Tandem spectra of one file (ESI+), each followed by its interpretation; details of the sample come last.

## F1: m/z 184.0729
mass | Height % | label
184.0734 | 100.0 | C5H15NO4P+ (precursor)
124.9999 | 39.4 | C2H6O4P+ loss of C3H9N
98.9843 | 2.4 | H4O4P+ loss of C5H11N
86.0966 | 59.2 | C5H12N+ loss of H3PO4
71.0732 | 1.9 | 
60.0813 | 11.0 | C3H10N+
Call: Ion formula C5H15NO4P+; adduct and structure open. (p = 1.00). Observed at 370 s.

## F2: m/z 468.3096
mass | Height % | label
468.3135 | 73.8 | C29H42NO4+ (precursor)
450.3000 | 100.0 | C29H40NO3+ loss of H2O
330.1698 | 13.3 | C19H24NO4+
312.1595 | 26.1 | C19H22NO3+
298.1433 | 22.9 | C18H20NO3+
276.1232 | 16.2 | C15H18NO4+
272.1282 | 11.0 | C16H18NO3+
250.1073 | 30.0 | C13H16NO4+
232.0968 | 28.1 | C13H14NO3+
204.1020 | 10.4 | C12H14NO2+
186.0910 | 12.5 | C12H12NO+
177.1638 | 11.8 | C13H21+
123.1168 | 18.3 | 
109.1012 | 25.2 | C8H13+
95.0855 | 33.4 | C7H11+
83.0857 | 12.4 | C6H11+
81.0700 | 17.7 | C6H9+
58.0656 | 10.5 | C3H8N+
Call: Precursor ion composition C29H42NO4+; no structure assigned. Observed at 373 s.

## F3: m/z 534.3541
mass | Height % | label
340.2930 | 4.0 | 
196.0732 | 100.0 | C6H15NO4P+
195.0026 | 12.9 | 
184.0732 | 40.7 | C5H15NO4P+
176.9923 | 4.8 | 
126.0217 | 4.4 | 
104.1068 | 12.7 | C5H14NO+
98.0964 | 31.7 | C6H12N+
86.0965 | 8.7 | C5H12N+
Call: Fragments are those of a lysophosphatidylcholine. Mass fits LPC 19:2, C27H52NO7P, as [M+H]+. Observed at 381 s.

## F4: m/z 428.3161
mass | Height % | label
410.3051 | 91.6 | C27H40NO2+ loss of H2O
393.2787 | 65.3 | C27H37O2+ loss of H2O + NH3
250.1439 | 28.6 | C14H20NO3+
219.2110 | 29.4 | C16H27+
215.1066 | 26.3 | C14H15O2+
210.1124 | 27.9 | C11H16NO3+
205.1948 | 31.4 | C15H25+
177.1637 | 30.2 | C13H21+
163.1478 | 26.8 | C12H19+
151.1479 | 28.5 | C11H19+
149.1324 | 33.1 | C11H17+
135.1167 | 31.9 | 
123.1169 | 45.4 | 
121.1011 | 33.6 | 
109.1011 | 76.0 | C8H13+
95.0855 | 100.0 | C7H11+
83.0856 | 30.9 | C6H11+
81.0700 | 47.5 | C6H9+
Call: Ion formula C27H42NO3+; adduct and structure open. (p = 0.99). Observed at 376 s.

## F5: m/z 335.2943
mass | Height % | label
335.2949 | 82.5 | C22H39O2+ (precursor)
317.2820 | 16.7 | 
137.1325 | 12.0 | C10H17+
135.1167 | 15.6 | 
135.0800 | 16.1 | C9H11O+
123.1167 | 25.4 | 
121.1012 | 21.5 | 
113.0962 | 10.7 | C7H13O+
109.1012 | 63.4 | C8H13+
107.0853 | 13.9 | C8H11+
97.1012 | 12.6 | C7H13+
95.0855 | 100.0 | C7H11+
93.0699 | 17.7 | C7H9+
83.0855 | 20.5 | C6H11+
81.0700 | 86.4 | C6H9+
69.0702 | 21.9 | C5H9+
67.0546 | 50.3 | C5H7+
55.0547 | 11.8 | C4H7+
Call: Ion formula C22H39O2+; adduct and structure open. Likely class: Fatty Acyls. (p = 1.00). Observed at 367 s.

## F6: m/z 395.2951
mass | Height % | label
395.2949 | 100.0 | C27H39O2+ (precursor)
377.2824 | 26.5 | 
217.1954 | 13.1 | C16H25+
177.1640 | 14.6 | C13H21+
177.0911 | 12.0 | C11H13O2+
163.1483 | 13.2 | C12H19+
147.1168 | 14.2 | C11H15+
137.1325 | 13.9 | C10H17+
135.1168 | 17.7 | 
133.1014 | 22.0 | 
123.1167 | 13.3 | 
121.1015 | 22.3 | 
109.1013 | 26.6 | C8H13+
107.0857 | 22.5 | C8H11+
95.0855 | 41.2 | C7H11+
83.0856 | 15.5 | C6H11+
81.0700 | 31.7 | C6H9+
69.0701 | 14.4 | C5H9+
Call: Best ion formula, uncertain: C27H39O2+. (p = 0.73). Observed at 380 s.
Chance of each structure for C27H40O3 [M+H-H2O]+: 0.19 Calcipotriol, C=C1C(=CC=C2CCCC3(C)C2CCC3C(C)C=CC(O)C2CC2)CC(O)CC1O; 0.81 none of these

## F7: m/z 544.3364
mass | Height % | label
544.3358 | 5.4 | C26H52NNaO7P+ (precursor)
485.2635 | 31.0 | C23H43NaO7P+ loss of C3H9N
339.2892 | 5.7 | C21H39O3+
146.9816 | 17.1 | C2H5NaO4P+
104.1069 | 100.0 | C5H14NO+
86.0964 | 17.4 | C5H12N+
Call: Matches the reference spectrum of LPC 18:1: C26H52NO7P, ion [M+Na]+. Double-bond position and branching are not determined. Belongs to lysophosphatidylcholine. Observed at 387 s.

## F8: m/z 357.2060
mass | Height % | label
357.2057 | 16.3 | C22H29O4+ (precursor)
325.1795 | 10.5 | C21H25O3+ loss of CH4O
175.1117 | 7.2 | C12H15O+
173.0958 | 9.1 | C12H13O+
161.0961 | 100.0 | C11H13O+
151.0753 | 7.7 | C9H11O2+
149.0959 | 7.6 | C10H13O+
147.0803 | 13.1 | C10H11O+
145.0647 | 8.7 | C10H9O+
135.0803 | 19.5 | C9H11O+
133.1010 | 7.1 | 
131.0856 | 10.8 | C10H11+
121.0647 | 41.6 | C8H9O+
107.0855 | 9.3 | C8H11+
105.0699 | 14.4 | C8H9+
95.0854 | 7.4 | C7H11+
93.0699 | 8.9 | C7H9+
81.0700 | 8.5 | C6H9+
Call: Ion formula C22H29O4+; adduct and structure open. (p = 1.00). Observed at 363 s.

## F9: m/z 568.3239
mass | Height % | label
568.3221 | 60.7 | C31H47NNaO7+ (precursor)
550.3134 | 100.0 | C31H45NNaO6+ loss of H2O
532.3030 | 11.0 | 
506.3225 | 11.8 | C30H45NNaO4+ loss of CH2O3
491.3627 | 6.3 | 
490.2943 | 11.9 | C31H40NO4+ loss of H7NaO3
488.3129 | 44.8 | C30H43NNaO3+ loss of CH4O4
476.3131 | 8.9 | C29H43NNaO3+ loss of C2H4O4
465.2970 | 3.3 | 
446.3019 | 6.1 | C28H41NNaO2+
428.2909 | 14.7 | 
378.3150 | 5.1 | C27H40N+
239.2365 | 3.2 | 
184.0729 | 18.8 | C10H11NNaO+
104.1068 | 16.0 | C5H14NO+
95.0852 | 3.4 | 
86.0965 | 4.9 | C5H12N+
Call: Best ion formula, uncertain: C31H47NNaO7+. (p = 0.51). Observed at 390 s.

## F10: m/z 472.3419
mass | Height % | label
472.3417 | 100.0 | C29H46NO4+ (precursor)
454.3320 | 15.6 | C29H44NO3+ loss of H2O
394.3104 | 64.7 | C27H40NO+ loss of C2H6O3
377.2845 | 7.8 | C27H37O+ loss of C2H9NO3
376.3000 | 18.5 | C27H38N+ loss of C2H8O4
367.2986 | 5.8 | C26H39O+
224.1435 | 6.8 | C16H18N+
177.1636 | 9.2 | C13H21+
147.0803 | 7.3 | C10H11O+
133.1011 | 6.2 | 
124.0757 | 76.4 | C7H10NO+
123.1168 | 6.0 | 
119.0854 | 8.4 | C9H11+
109.1011 | 8.8 | C8H13+
96.0807 | 7.4 | C6H10N+
95.0855 | 14.7 | C7H11+
82.0653 | 11.5 | C5H8N+
81.0700 | 12.6 | C6H9+
Call: Ion formula C29H46NO4+; adduct and structure open. (p = 0.99). Observed at 365 s.

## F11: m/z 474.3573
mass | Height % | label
456.3479 | 98.0 | C29H46NO3+ loss of H2O
396.3257 | 100.0 | C27H42NO+ loss of C2H6O3
312.2602 | 15.5 | 
311.2592 | 9.8 | 
205.1952 | 13.4 | C15H25+
178.1221 | 17.6 | C11H16NO+
176.1070 | 42.4 | C11H14NO+
149.1326 | 8.9 | C11H17+
135.1169 | 12.8 | 
121.1012 | 8.2 | 
110.0600 | 10.3 | C6H8NO+
109.1011 | 17.0 | C8H13+
97.0286 | 7.9 | C5H5O2+
95.0855 | 21.5 | C7H11+
85.0286 | 16.9 | C4H5O2+
83.0857 | 8.7 | C6H11+
81.0701 | 8.9 | C6H9+
69.0702 | 8.3 | C5H9+
Call: Ion formula C29H48NO4+; adduct and structure open. (p = 1.00). Observed at 368 s.

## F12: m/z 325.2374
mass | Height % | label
307.2269 | 100.0 | C19H31O3+ loss of H2O
289.2163 | 46.3 | C19H29O2+ loss of 2 H2O
261.2213 | 19.8 | C18H29O+ loss of CH2O2 + H2O
181.1586 | 19.7 | C12H21O+
165.1273 | 45.2 | C11H17O+
135.1170 | 15.4 | 
121.1010 | 18.6 | 
109.1011 | 23.4 | C8H13+
107.0855 | 17.8 | C8H11+
99.0804 | 21.3 | C6H11O+
97.1013 | 20.1 | C7H13+
95.0855 | 42.9 | C7H11+
93.0698 | 18.8 | C7H9+
83.0857 | 33.8 | C6H11+
81.0700 | 45.0 | C6H9+
71.0859 | 27.5 | C5H11+
69.0702 | 49.3 | C5H9+
55.0547 | 22.4 | C4H7+
Call: C19H33O4+; most likely C19H32O4 as [M+H]+. No structure assigned. (p = 0.74). Observed at 372 s.

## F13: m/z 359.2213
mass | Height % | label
359.2214 | 49.2 | C22H31O4+ (precursor)
327.1954 | 19.6 | C21H27O3+ loss of CH4O
213.1636 | 11.0 | C16H21+
163.1116 | 22.0 | C11H15O+
161.1321 | 10.7 | C12H17+
161.0961 | 19.2 | C11H13O+
149.0959 | 14.5 | C10H13O+
147.0803 | 18.0 | C10H11O+
145.1010 | 15.9 | C11H13+
135.0802 | 100.0 | C9H11O+
133.1012 | 14.5 | 
121.0647 | 36.3 | C8H9O+
119.0854 | 17.6 | C9H11+
107.0854 | 14.6 | C8H11+
105.0698 | 12.7 | C8H9+
95.0855 | 11.1 | C7H11+
93.0698 | 16.9 | C7H9+
81.0699 | 12.7 | C6H9+
Call: Ion formula C22H31O4+; adduct and structure open. (p = 1.00). Observed at 386 s.

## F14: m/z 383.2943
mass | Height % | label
383.2943 | 100.0 | C26H39O2+ (precursor)
365.2839 | 40.3 | C26H37O+ loss of H2O
323.2730 | 61.9 | C24H35+ loss of C2H4O2
191.1797 | 17.5 | C14H23+
161.0958 | 17.2 | C11H13O+
159.0802 | 21.8 | C11H11O+
149.1324 | 15.9 | C11H17+
137.1325 | 31.7 | C10H17+
131.0854 | 30.4 | C10H11+
123.1167 | 29.9 | 
121.1011 | 17.0 | 
119.0853 | 18.2 | C9H11+
117.0697 | 27.1 | C9H9+
109.1012 | 37.7 | C8H13+
95.0855 | 47.3 | C7H11+
83.0856 | 16.4 | C6H11+
81.0700 | 34.2 | C6H9+
69.0702 | 16.7 | C5H9+
Call: Ion formula C26H39O2+; adduct and structure open. (p = 1.00). Observed at 391 s.

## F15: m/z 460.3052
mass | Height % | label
442.2946 | 36.5 | C27H40NO4+ loss of H2O
414.2996 | 14.2 | C26H40NO3+ loss of CH2O2
396.2895 | 94.5 | C26H38NO2+ loss of CH2O2 + H2O
340.2268 | 32.5 | C22H30NO2+
264.1954 | 22.9 | C16H26NO2+
234.1852 | 33.0 | C15H24NO+
218.1540 | 15.8 | C14H20NO+
210.1122 | 15.7 | C11H16NO3+
178.1225 | 14.6 | C11H16NO+
164.1071 | 21.9 | C10H14NO+
150.0913 | 41.7 | C9H12NO+
149.0960 | 16.2 | C10H13O+
135.0803 | 100.0 | C9H11O+
110.0601 | 13.1 | C6H8NO+
107.0854 | 14.8 | C8H11+
96.0444 | 25.6 | C5H6NO+
95.0855 | 13.0 | C7H11+
93.0698 | 13.4 | C7H9+
Call: Ion formula C27H42NO5+; adduct and structure open. (p = 1.00). Observed at 375 s.

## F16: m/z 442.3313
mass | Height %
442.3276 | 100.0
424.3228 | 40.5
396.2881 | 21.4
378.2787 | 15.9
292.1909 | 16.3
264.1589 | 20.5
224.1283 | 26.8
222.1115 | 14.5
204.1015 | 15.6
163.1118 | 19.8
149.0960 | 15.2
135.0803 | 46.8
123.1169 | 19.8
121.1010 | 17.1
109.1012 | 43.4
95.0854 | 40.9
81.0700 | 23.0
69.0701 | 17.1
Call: No confident match or formula. Observed at 390 s.

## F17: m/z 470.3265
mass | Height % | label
470.3265 | 100.0 | C29H44NO4+ (precursor)
410.3054 | 62.0 | C27H40NO2+ loss of C2H4O2
392.2945 | 32.0 | C27H38NO+ loss of C2H6O3
378.2792 | 64.0 | C26H36NO+ loss of C3H8O3
260.1646 | 13.6 | C16H22NO2+
244.1333 | 22.2 | C15H18NO2+
240.1378 | 13.5 | C16H18NO+
205.1951 | 19.9 | C15H25+
177.1638 | 24.7 | C13H21+
163.1483 | 18.2 | C12H19+
140.0705 | 30.8 | C7H10NO2+
138.0549 | 58.3 | C7H8NO2+
123.1169 | 12.8 | 
121.1012 | 15.5 | 
112.0756 | 21.3 | C6H10NO+
109.1012 | 25.8 | C8H13+
95.0856 | 29.6 | C7H11+
81.0701 | 16.0 | C6H9+
Call: Ion formula C29H44NO4+; adduct and structure open. (p = 0.97). Observed at 373 s.

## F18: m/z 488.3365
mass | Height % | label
488.3300 | 24.3 | 
452.3156 | 51.9 | C29H42NO3+ loss of 2 H2O
428.3156 | 59.5 | C27H42NO3+ loss of C2H4O2
410.3048 | 100.0 | C27H40NO2+ loss of C2H6O3
367.2994 | 56.2 | C26H39O+
250.1436 | 21.9 | C14H20NO3+
205.1949 | 20.8 | C15H25+
187.1117 | 24.7 | C13H15O+
161.0959 | 26.1 | C11H13O+
151.1479 | 32.3 | C11H19+
147.0804 | 51.0 | C10H11O+
137.1323 | 33.6 | C10H17+
123.1167 | 41.3 | 
123.0803 | 40.8 | C8H11O+
121.0648 | 22.4 | C8H9O+
109.1011 | 51.4 | C8H13+
95.0854 | 76.5 | C7H11+
81.0700 | 30.4 | C6H9+
Call: Ion formula C29H46NO5+; adduct and structure open. (p = 1.00). Observed at 383 s.

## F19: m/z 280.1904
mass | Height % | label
280.1905 | 34.9 | C16H26NO3+ (precursor)
234.1851 | 100.0 | C15H24NO+ loss of CH2O2
192.1381 | 4.4 | C12H18NO+ loss of C4H8O2
178.1224 | 28.5 | C11H16NO+
164.1068 | 5.9 | C10H14NO+
150.1277 | 3.4 | 
149.0959 | 3.4 | 
Call: Ion formula C16H26NO3+; adduct and structure open. Likely class: Carboxylic acids and derivatives. (p = 1.00). Observed at 388 s.

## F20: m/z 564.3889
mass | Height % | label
564.3889 | 27.6 | C32H54NO7+ (precursor)
178.1072 | 4.8 | C7H16NO4+
132.1017 | 22.5 | C6H14NO2+
104.1069 | 100.0 | C5H14NO+
86.0965 | 5.2 | C5H12N+
73.0287 | 4.6 | C3H5O2+
60.0811 | 5.3 | C3H10N+
Call: Best ion formula, uncertain: C32H54NO7+. This ion alone may not settle the call. (p = 0.67). Observed at 388 s.

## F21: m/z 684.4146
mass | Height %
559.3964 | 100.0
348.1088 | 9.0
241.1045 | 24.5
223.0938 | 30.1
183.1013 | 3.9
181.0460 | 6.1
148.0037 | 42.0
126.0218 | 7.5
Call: Not annotated. Observed at 380 s.

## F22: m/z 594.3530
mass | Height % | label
535.2791 | 19.6 | C27H45NaO7P+ loss of C3H9N
411.2865 | 12.0 | 
389.3048 | 13.9 | C25H41O3+
146.9816 | 100.0 | C2H5NaO4P+
133.1008 | 3.5 | 
121.1011 | 4.8 | 
119.0854 | 4.5 | C9H11+
107.0855 | 3.7 | 
105.0700 | 4.1 | C8H9+
104.1069 | 19.9 | C5H14NO+
95.0854 | 7.7 | C7H11+
93.0699 | 6.7 | C7H9+
91.0543 | 4.7 | C7H7+
86.0965 | 41.1 | C5H12N+
81.0699 | 8.3 | C6H9+
79.0544 | 4.4 | C6H7+
69.0702 | 5.0 | C5H9+
67.0544 | 8.8 | C5H7+
Call: [M+Na]+ of LPC 22:4, C30H54NO7P. (p = 0.93). Observed at 388 s.

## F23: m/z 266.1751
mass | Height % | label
266.1752 | 31.0 | C15H24NO3+ (precursor)
220.1697 | 100.0 | C14H22NO+ loss of CH2O2
192.1745 | 4.6 | C13H22N+ loss of C2H2O3
150.0914 | 22.4 | C9H12NO+
123.1168 | 3.8 | 
83.0856 | 4.0 | 
Call: Ion formula C15H24NO3+; adduct and structure open. (p = 1.00). Observed at 371 s.

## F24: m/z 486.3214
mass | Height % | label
468.3087 | 29.0 | 
450.2994 | 17.7 | C29H40NO3+ loss of 2 H2O
367.2992 | 100.0 | C26H39O+
365.2856 | 13.5 | 
236.1478 | 11.6 | 
213.1270 | 15.7 | C15H17O+
205.1949 | 17.4 | C15H25+
187.1116 | 20.6 | C13H15O+
161.0957 | 23.8 | C11H13O+
151.1480 | 19.6 | C11H19+
147.0804 | 71.0 | C10H11O+
137.1324 | 20.2 | C10H17+
123.1167 | 20.5 | 
109.1011 | 37.3 | C8H13+
98.9840 | 16.5 | 
95.0855 | 55.9 | C7H11+
83.0855 | 14.8 | C6H11+
81.0700 | 25.9 | C6H9+
Call: Ion formula C29H44NO5+; adduct and structure open. (p = 0.95). Observed at 389 s.

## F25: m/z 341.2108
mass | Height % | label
341.2108 | 76.2 | C22H29O3+ (precursor)
309.1844 | 45.7 | C21H25O2+ loss of CH4O
283.1689 | 21.2 | C19H23O2+ loss of C3H6O
281.1898 | 20.4 | C20H25O+ loss of C2H4O2
263.1791 | 32.6 | C20H23+ loss of C2H6O3
213.1635 | 100.0 | C16H21+
199.1478 | 18.6 | C15H19+
187.1480 | 13.0 | C14H19+
185.1323 | 18.1 | C14H17+
183.1166 | 14.8 | C14H15+
171.1165 | 19.4 | C13H15+
157.1011 | 20.8 | C12H13+
145.1010 | 26.3 | C11H13+
143.0853 | 16.7 | C11H11+
131.0854 | 17.1 | C10H11+
119.0854 | 12.0 | C9H11+
105.0696 | 12.8 | C8H9+
95.0853 | 16.7 | C7H11+
Call: Ion formula C22H29O3+; adduct and structure open. (p = 1.00). Observed at 389 s.

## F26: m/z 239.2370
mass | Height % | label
123.1168 | 7.8 | 
109.1012 | 27.0 | C8H13+
97.1013 | 12.8 | C7H13+
95.0855 | 71.8 | C7H11+
85.1013 | 39.2 | C6H13+
83.0856 | 28.1 | C6H11+
81.0700 | 42.5 | C6H9+
71.0858 | 75.8 | C5H11+
69.0702 | 20.0 | C5H9+
67.0546 | 31.7 | C5H7+
57.0704 | 100.0 | C4H9+
55.0547 | 13.8 | C4H7+
Call: Ion formula C16H31O+; adduct and structure open. Likely class: Fatty Acyls. (p = 1.00). Observed at 368 s.

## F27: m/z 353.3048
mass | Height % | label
335.2962 | 59.5 | 
317.2838 | 21.5 | C22H37O+ loss of 2 H2O
205.1949 | 17.9 | C15H25+
137.1324 | 16.2 | C10H17+
135.1168 | 22.3 | 
123.1167 | 33.6 | 
121.1012 | 25.9 | 
109.1013 | 63.3 | C8H13+
107.0857 | 18.9 | C8H11+
97.1013 | 19.8 | C7H13+
95.0855 | 100.0 | C7H11+
93.0700 | 15.4 | C7H9+
83.0857 | 29.2 | C6H11+
81.0700 | 78.1 | C6H9+
69.0702 | 24.9 | C5H9+
67.0546 | 42.7 | C5H7+
57.0703 | 22.9 | C4H9+
55.0548 | 14.1 | C4H7+
Call: Level 3: related to FA 18:2;O, with +C4H8 (+56.0626 Da). 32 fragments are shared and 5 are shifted. Formula C22H40O3, [M+H]+. Probably C4H8 more (longer chain); the site is not known. The scaffold is a hypothesis. Observed at 378 s.

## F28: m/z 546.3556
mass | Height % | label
546.3553 | 3.9 | C28H53NO7P+ (precursor)
184.0732 | 100.0 | C5H15NO4P+
124.9997 | 5.9 | C2H6O4P+
104.1070 | 46.6 | C5H14NO+
86.0965 | 16.1 | C5H12N+
60.0812 | 4.2 | C3H10N+
Call: [M+H]+ of LPC 20:3, C28H52NO7P (rule-based lipid annotation). Double-bond position and branching are not determined. Observed at 377 s.

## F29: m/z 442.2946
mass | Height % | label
424.2841 | 10.1 | C27H38NO3+ loss of H2O
396.2893 | 58.7 | C26H38NO2+ loss of CH2O2
378.2788 | 45.2 | C26H36NO+ loss of CH2O2 + H2O
352.2637 | 9.1 | C24H34NO+ loss of C3H6O3
328.2270 | 10.9 | C21H30NO2+
238.1436 | 10.4 | C13H20NO3+
220.1694 | 16.6 | C14H22NO+
192.1380 | 11.4 | C12H18NO+
164.1069 | 17.3 | C10H14NO+
163.1116 | 35.4 | C11H15O+
149.0960 | 15.4 | C10H13O+
145.1010 | 20.0 | C11H13+
135.0803 | 100.0 | C9H11O+
124.0755 | 10.4 | C7H10NO+
121.0646 | 13.3 | C8H9O+
119.0855 | 9.0 | C9H11+
96.0443 | 10.0 | C5H6NO+
69.0702 | 8.7 | C5H9+
Call: Ion formula C27H40NO4+; adduct and structure open. (p = 1.00). Observed at 383 s.

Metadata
Source given for the study: environmental samples
MS platform: Q Exactive
Study design: Environmental samples from many habitats (soil, sediment, water, plants, animals) contributed to the Earth Microbiome Project were profiled by untargeted LC-MS/MS. The design is a cross-habitat survey without a single intervention; blanks and QC mixes are included.
Preparation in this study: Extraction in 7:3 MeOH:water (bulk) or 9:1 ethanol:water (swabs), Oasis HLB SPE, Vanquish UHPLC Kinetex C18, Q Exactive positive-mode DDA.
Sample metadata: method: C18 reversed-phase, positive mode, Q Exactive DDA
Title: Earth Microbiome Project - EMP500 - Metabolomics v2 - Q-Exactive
